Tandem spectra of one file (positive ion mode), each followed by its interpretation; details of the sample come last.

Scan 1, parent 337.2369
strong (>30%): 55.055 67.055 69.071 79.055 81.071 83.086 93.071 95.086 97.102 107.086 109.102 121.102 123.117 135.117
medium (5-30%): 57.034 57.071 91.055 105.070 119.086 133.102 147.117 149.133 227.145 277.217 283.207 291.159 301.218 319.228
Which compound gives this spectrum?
No confident match or formula. It comes off at 808 s.

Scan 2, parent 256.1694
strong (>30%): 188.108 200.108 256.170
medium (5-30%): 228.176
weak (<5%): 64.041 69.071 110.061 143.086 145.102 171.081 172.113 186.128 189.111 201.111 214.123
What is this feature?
Assigned ions: 200.108 C13H14NO+, 188.108 C12H14NO+. Composition C17H22NO+; not identified further. Confidence 0.99. It comes off at 819 s.

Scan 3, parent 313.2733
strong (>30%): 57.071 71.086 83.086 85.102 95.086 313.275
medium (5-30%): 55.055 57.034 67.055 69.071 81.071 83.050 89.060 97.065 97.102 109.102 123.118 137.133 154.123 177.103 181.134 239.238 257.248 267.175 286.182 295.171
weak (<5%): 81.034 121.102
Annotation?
Fragment formulas: 95.086 C7H11+, 85.102 C6H13+, 71.086 C5H11+, 57.071 C4H9+. Composition C19H37O3+; not identified further. Class: Glycerolipids. Confidence 1.00. It comes off at 831 s.

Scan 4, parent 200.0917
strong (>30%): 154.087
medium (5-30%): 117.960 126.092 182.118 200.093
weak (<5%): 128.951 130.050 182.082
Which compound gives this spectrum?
Main product ions: 154.087 C8H12NO2+, 126.092 C7H12NO+. Composition C9H14NO4+; not identified further. Confidence 1.00. It comes off at 809 s.

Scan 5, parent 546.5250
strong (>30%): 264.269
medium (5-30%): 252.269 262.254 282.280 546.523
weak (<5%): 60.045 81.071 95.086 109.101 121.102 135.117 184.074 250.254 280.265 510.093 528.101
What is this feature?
Fragment formulas: 282.280 C18H36NO+, 264.269 C18H34N+, 262.254 C18H32N+, 252.269 C17H34N+. Lipid: Cer 18:1;O2/18:1 (C36H69NO3, [M+H-H2O]+). It comes off at 829 s.

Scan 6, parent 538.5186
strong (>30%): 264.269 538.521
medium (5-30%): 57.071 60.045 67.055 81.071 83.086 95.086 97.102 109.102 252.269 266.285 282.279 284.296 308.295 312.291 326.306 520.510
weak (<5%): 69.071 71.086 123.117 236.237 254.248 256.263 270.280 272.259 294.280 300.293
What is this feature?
Assigned ions: 520.510 C34H66NO2+, 264.269 C18H34N+. Cer 18:1;O2/16:0, C34H67NO3, [M+H]+; ceramide by its class-specific fragments. It comes off at 824 s.

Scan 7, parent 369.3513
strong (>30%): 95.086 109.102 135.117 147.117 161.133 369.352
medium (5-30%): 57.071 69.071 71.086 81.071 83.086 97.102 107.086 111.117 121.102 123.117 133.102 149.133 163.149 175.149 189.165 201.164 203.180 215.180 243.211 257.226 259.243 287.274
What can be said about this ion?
Fragment formulas: 161.133 C12H17+, 147.117 C11H15+. Composition C27H45+; not identified further. Confidence 1.00. It comes off at 824 s.

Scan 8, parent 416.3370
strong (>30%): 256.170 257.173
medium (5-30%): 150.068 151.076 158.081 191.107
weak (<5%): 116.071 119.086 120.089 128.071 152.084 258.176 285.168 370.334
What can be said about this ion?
No annotation. It comes off at 818 s.

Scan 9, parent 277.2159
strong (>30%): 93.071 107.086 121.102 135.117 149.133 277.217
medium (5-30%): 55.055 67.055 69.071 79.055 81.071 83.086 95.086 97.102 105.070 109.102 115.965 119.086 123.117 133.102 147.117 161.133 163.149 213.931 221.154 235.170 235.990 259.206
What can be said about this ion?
Fragments: 135.117 C10H15+, 121.102 C9H13+. Composition C18H29O2+; not identified further. Confidence 1.00. It comes off at 811 s.

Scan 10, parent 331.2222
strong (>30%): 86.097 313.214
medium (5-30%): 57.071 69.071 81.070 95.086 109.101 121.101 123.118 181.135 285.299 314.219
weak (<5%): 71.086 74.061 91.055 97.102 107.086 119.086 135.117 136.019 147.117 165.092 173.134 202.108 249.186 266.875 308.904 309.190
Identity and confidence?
Assigned ions: 313.214 C16H29N2O4+, 95.086 C7H11+, 86.097 C5H12N+, 81.070 C6H9+. Best formula C16H30N2O5 as [M+H]+; not identified further. It comes off at 821 s.

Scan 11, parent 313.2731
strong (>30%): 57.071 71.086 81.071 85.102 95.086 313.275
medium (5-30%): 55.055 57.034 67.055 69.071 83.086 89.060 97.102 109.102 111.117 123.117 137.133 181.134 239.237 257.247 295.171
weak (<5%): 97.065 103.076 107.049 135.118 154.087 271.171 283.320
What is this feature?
Main product ions: 71.086 C5H11+, 57.071 C4H9+. Composition C19H37O3+; not identified further. Confidence 1.00. It comes off at 808 s.

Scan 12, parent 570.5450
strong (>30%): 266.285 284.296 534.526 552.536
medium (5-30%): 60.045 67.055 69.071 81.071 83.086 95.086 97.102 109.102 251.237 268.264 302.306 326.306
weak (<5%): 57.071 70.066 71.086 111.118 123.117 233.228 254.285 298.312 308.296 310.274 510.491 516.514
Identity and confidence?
Fragments: 552.536 C35H70NO3+, 534.526 C35H68NO2+, 284.296 C18H38NO+, 268.264 C17H34NO+, 266.285 C18H36N+, 60.045 C2H6NO+. Ion C35H72NO4+, likely [M+H]+ of C35H71NO4; structure open. Confidence 0.98. It comes off at 815 s.

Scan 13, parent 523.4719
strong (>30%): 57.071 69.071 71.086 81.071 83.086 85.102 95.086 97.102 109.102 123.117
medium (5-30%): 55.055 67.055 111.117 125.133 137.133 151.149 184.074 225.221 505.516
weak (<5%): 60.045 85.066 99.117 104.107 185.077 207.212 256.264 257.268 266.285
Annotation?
Fragments: 95.086 C7H11+, 81.071 C6H9+, 71.086 C5H11+, 57.071 C4H9+. Composition C33H63O4+; not identified further. Confidence 1.00. It comes off at 828 s.

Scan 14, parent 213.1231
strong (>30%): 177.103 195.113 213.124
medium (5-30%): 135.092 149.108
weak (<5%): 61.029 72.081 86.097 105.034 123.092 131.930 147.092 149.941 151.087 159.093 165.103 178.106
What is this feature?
Fragments: 195.113 C10H15N2O2+, 177.103 C10H13N2O+, 135.092 C8H11N2+. Ion C10H17N2O3+, likely [M+H]+ of C10H16N2O3; structure open. Confidence 0.99. It comes off at 827 s.
Possible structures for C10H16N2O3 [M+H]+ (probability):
  8% Cc1cnc(C)c(CC(O)C(O)CO)n1 (in silico)
  7% 4-(5,6-dimethylpyrazin-2-yl)butane-1,2,3-triol, Cc1ncc(CC(O)C(O)CO)nc1C
  4% Cc1cnc(CC(O)C(O)CO)c(C)n1 (in silico)
  81% something else

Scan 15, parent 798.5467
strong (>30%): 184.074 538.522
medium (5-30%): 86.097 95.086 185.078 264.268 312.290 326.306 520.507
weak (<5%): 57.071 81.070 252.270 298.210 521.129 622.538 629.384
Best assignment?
Ion C40H81NO12P+, likely [M+H]+ of C40H80NO12P; structure open. Confidence 0.95. It comes off at 816 s.

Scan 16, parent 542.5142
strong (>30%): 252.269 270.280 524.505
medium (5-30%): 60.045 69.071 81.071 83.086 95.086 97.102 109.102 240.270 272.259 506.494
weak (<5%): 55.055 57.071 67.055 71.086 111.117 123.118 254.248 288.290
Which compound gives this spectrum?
Fragments: 524.505 C33H66NO3+, 270.280 C17H36NO+. Ion C33H68NO4+, likely [M+H]+ of C33H67NO4; structure open. Confidence 0.98. It comes off at 822 s.

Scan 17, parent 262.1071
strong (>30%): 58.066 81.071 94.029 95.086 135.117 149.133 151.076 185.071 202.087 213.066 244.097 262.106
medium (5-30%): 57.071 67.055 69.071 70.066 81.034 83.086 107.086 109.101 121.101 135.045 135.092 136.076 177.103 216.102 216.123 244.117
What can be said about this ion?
Main product ions: 202.087 C12H12NO2+, 151.076 C9H11O2+, 94.029 C5H4NO+. Ion C14H16NO4+, likely [M+H]+ of C14H15NO4; structure open. Confidence 0.91. It comes off at 825 s.

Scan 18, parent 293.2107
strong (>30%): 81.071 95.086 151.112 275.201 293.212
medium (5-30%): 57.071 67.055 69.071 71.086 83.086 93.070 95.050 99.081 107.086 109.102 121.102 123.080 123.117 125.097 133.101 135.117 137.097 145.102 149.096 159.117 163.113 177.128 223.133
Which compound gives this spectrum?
Assigned ions: 275.201 C18H27O2+, 151.112 C10H15O+, 95.086 C7H11+, 81.071 C6H9+. Composition C18H29O3+; not identified further. Confidence 1.00. It comes off at 810 s.

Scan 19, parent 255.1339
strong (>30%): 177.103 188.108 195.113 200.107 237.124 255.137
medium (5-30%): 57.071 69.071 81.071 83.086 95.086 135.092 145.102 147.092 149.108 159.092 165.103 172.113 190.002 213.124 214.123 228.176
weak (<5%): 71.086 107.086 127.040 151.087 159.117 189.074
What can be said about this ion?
Assigned ions: 237.124 C12H17N2O3+, 213.124 C10H17N2O3+, 195.113 C10H15N2O2+, 177.103 C10H13N2O+, 165.103 C9H13N2O+, 135.092 C8H11N2+. Ion C12H19N2O4+, likely [M+H]+ of C12H18N2O4; structure open. Confidence 0.96. It comes off at 815 s.

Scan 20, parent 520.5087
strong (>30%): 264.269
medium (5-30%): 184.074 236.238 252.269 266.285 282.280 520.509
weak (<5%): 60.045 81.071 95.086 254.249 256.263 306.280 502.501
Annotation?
Fragments: 282.280 C18H36NO+, 264.269 C18H34N+. Composition C34H66NO2+; not identified further. Confidence 1.00. It comes off at 825 s.

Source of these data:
Source given for the study: cereal vinegar sediment (food)
Instrument: Q Exactive HF-X
Material: cereal vinegar sediment
Method: positive mode, HSS T3, Q Exactive HF-X
Extract: 80% methanol
Data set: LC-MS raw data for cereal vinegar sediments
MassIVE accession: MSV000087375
